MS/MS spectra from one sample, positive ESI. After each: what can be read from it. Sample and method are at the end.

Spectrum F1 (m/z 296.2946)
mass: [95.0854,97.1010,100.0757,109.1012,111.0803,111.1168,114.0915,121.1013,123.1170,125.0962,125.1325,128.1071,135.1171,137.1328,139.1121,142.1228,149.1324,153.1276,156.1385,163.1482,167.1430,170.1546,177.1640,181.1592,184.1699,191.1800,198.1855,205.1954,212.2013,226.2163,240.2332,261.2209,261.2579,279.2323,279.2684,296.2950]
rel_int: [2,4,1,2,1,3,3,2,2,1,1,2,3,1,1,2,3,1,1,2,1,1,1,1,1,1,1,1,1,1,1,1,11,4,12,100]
ann: ["C7H11+","C7H13+ loss of C12H25NO","C5H10NO+ loss of C14H28","C8H13+ loss of C11H25NO","C7H11O+ loss of C12H27N","C8H15+ loss of C11H23NO","C6H12NO+ loss of C13H26","C9H13+ loss of C10H25NO","C9H15+ loss of C10H23NO","C8H13O+ loss of C11H25N","C9H17+ loss of C10H21NO","C7H14NO+ loss of C12H24","C10H15+ loss of C9H23NO","C10H17+ loss of C9H21NO","C9H15O+ loss of C10H23N","C8H16NO+ loss of C11H22","C11H17+ loss of C8H21NO","C10H17O+ loss of C9H21N","C9H18NO+ loss of C10H20",null,"C11H19O+ loss of C8H19N","C10H20NO+ loss of C9H18",null,"C12H21O+ loss of C7H17N","C11H22NO+ loss of C8H16",null,"C12H24NO+ loss of C7H14",null,"C13H26NO+ loss of C6H12","C14H28NO+ loss of C5H10","C15H30NO+ loss of C4H8",null,"C19H33+ loss of H2O + NH3",null,"C19H35O+ loss of NH3","precursor"]
Call: The ion is C19H38NO+. Confidence 1.00. Elutes at 29.3 min.

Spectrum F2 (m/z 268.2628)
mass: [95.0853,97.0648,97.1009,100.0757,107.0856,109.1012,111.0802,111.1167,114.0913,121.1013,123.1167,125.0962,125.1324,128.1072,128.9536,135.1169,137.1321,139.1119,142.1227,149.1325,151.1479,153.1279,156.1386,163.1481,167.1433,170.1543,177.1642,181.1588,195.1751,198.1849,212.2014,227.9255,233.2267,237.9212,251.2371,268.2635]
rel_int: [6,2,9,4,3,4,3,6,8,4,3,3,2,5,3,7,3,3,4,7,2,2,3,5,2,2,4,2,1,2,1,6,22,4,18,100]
ann: ["C7H11+ loss of C10H23NO","C6H9O+ loss of C11H25N","C7H13+ loss of C10H21NO","C5H10NO+ loss of C12H24","C8H11+ loss of C9H23NO","C8H13+ loss of C9H21NO","C7H11O+ loss of C10H23N","C8H15+ loss of C9H19NO","C6H12NO+ loss of C11H22","C9H13+ loss of C8H21NO","C9H15+ loss of C8H19NO","C8H13O+ loss of C9H21N","C9H17+ loss of C8H17NO","C7H14NO+ loss of C10H20",null,"C10H15+ loss of C7H19NO","C10H17+ loss of C7H17NO","C9H15O+ loss of C8H19N","C8H16NO+ loss of C9H18",null,"C11H19+ loss of C6H15NO","C10H17O+ loss of C7H17N","C9H18NO+ loss of C8H16",null,"C11H19O+ loss of C6H15N","C10H20NO+ loss of C7H14",null,"C12H21O+ loss of C5H13N","C13H23O+ loss of C4H11N","C12H24NO+ loss of C5H10","C13H26NO+ loss of C4H8",null,"C17H29+ loss of H2O + NH3",null,"C17H31O+ loss of NH3","precursor"]
Call: The ion is C17H34NO+. Confidence 0.97. Elutes at 29.5 min.

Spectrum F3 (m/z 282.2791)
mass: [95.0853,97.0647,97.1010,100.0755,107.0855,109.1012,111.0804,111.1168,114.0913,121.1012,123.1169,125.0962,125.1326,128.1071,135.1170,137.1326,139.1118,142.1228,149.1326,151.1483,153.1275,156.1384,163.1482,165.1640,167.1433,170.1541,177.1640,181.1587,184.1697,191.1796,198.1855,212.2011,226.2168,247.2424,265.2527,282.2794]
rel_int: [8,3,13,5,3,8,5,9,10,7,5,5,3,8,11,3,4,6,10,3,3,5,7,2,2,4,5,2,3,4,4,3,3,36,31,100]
ann: ["C7H11+ loss of C11H25NO","C6H9O+ loss of C12H27N","C7H13+ loss of C11H23NO","C5H10NO+ loss of C13H26","C8H11+ loss of C10H25NO","C8H13+ loss of C10H23NO","C7H11O+ loss of C11H25N","C8H15+ loss of C10H21NO","C6H12NO+ loss of C12H24","C9H13+ loss of C9H23NO","C9H15+ loss of C9H21NO","C8H13O+ loss of C10H23N","C9H17+ loss of C9H19NO","C7H14NO+ loss of C11H22","C10H15+ loss of C8H21NO","C10H17+ loss of C8H19NO","C9H15O+ loss of C9H21N","C8H16NO+ loss of C10H20","C11H17+ loss of C7H19NO","C11H19+ loss of C7H17NO","C10H17O+ loss of C8H19N","C9H18NO+ loss of C9H18",null,"C12H21+ loss of C6H15NO","C11H19O+ loss of C7H17N","C10H20NO+ loss of C8H16",null,"C12H21O+ loss of C6H15N","C11H22NO+ loss of C7H14",null,"C12H24NO+ loss of C6H12","C13H26NO+ loss of C5H10","C14H28NO+ loss of C4H8","C18H31+ loss of H2O + NH3","C18H33O+ loss of NH3","precursor"]
Call: C18H35NO, seen as [M+H]+: FA 18:1 amide. (fatty acid amide). Elutes at 29.8 min.

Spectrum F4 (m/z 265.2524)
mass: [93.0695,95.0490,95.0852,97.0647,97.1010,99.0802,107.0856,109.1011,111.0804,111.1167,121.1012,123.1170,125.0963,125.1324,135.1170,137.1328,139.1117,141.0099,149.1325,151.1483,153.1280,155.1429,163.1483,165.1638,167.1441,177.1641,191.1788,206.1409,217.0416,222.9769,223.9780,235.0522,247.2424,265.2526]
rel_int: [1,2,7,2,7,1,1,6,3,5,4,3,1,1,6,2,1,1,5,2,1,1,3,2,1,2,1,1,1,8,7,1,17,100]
ann: ["C7H9+ loss of C11H24O","C6H7O+ loss of C12H26","C7H11+ loss of C11H22O","C6H9O+ loss of C12H24","C7H13+ loss of C11H20O","C6H11O+ loss of C12H22","C8H11+ loss of C10H22O","C8H13+ loss of C10H20O","C7H11O+ loss of C11H22","C8H15+ loss of C10H18O","C9H13+ loss of C9H20O","C9H15+ loss of C9H18O","C8H13O+ loss of C10H20","C9H17+ loss of C9H16O","C10H15+ loss of C8H18O","C10H17+ loss of C8H16O","C9H15O+ loss of C9H18",null,"C11H17+ loss of C7H16O","C11H19+ loss of C7H14O","C10H17O+ loss of C8H16","C10H19O+ loss of C8H14","C12H19+ loss of C6H14O","C12H21+ loss of C6H12O","C11H19O+ loss of C7H14","C13H21+ loss of C5H12O","C14H23+ loss of C4H10O",null,null,null,null,null,"C18H31+ loss of H2O","precursor"]
Call: The ion is C18H33O+. Likely class: Fatty Acyls. Confidence 1.00. Elutes at 31.5 min.

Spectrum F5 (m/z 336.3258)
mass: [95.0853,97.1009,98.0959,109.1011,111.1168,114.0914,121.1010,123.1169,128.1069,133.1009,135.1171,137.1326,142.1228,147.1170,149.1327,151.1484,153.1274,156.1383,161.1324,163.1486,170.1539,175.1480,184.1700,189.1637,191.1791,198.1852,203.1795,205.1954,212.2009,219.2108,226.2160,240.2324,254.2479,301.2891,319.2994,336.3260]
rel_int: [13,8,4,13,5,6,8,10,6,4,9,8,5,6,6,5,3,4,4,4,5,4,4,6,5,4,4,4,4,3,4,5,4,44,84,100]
ann: ["C7H11+","C7H13+","C6H12N+","C8H13+","C8H15+","C6H12NO+","C9H13+","C9H15+","C7H14NO+","C10H13+","C10H15+","C10H17+ loss of C12H25NO","C8H16NO+ loss of C14H26","C11H15+ loss of C11H27NO","C11H17+ loss of C11H25NO","C11H19+ loss of C11H23NO","C10H17O+ loss of C12H25N","C9H18NO+ loss of C13H24","C12H17+ loss of C10H25NO","C12H19+ loss of C10H23NO","C10H20NO+ loss of C12H22","C13H19+ loss of C9H23NO","C11H22NO+ loss of C11H20",null,"C14H23+ loss of C8H19NO","C12H24NO+ loss of C10H18",null,"C15H25+ loss of C7H17NO","C13H26NO+ loss of C9H16","C16H27+ loss of C6H15NO","C14H28NO+ loss of C8H14","C15H30NO+ loss of C7H12","C16H32NO+ loss of C6H10","C22H37+ loss of H2O + NH3","C22H39O+ loss of NH3","precursor"]
Call: The ion is C22H42NO+. Confidence 0.98. Elutes at 31.7 min.

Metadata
Organism: Homo sapiens
Instrument: LTQ Orbitrap Velos
Sample metadata: treatment: MERS-CoV delta16 mutant infection; time: 18 hours; material: Calu-3 2B4 cells; method: lipidomics, positive mode
Data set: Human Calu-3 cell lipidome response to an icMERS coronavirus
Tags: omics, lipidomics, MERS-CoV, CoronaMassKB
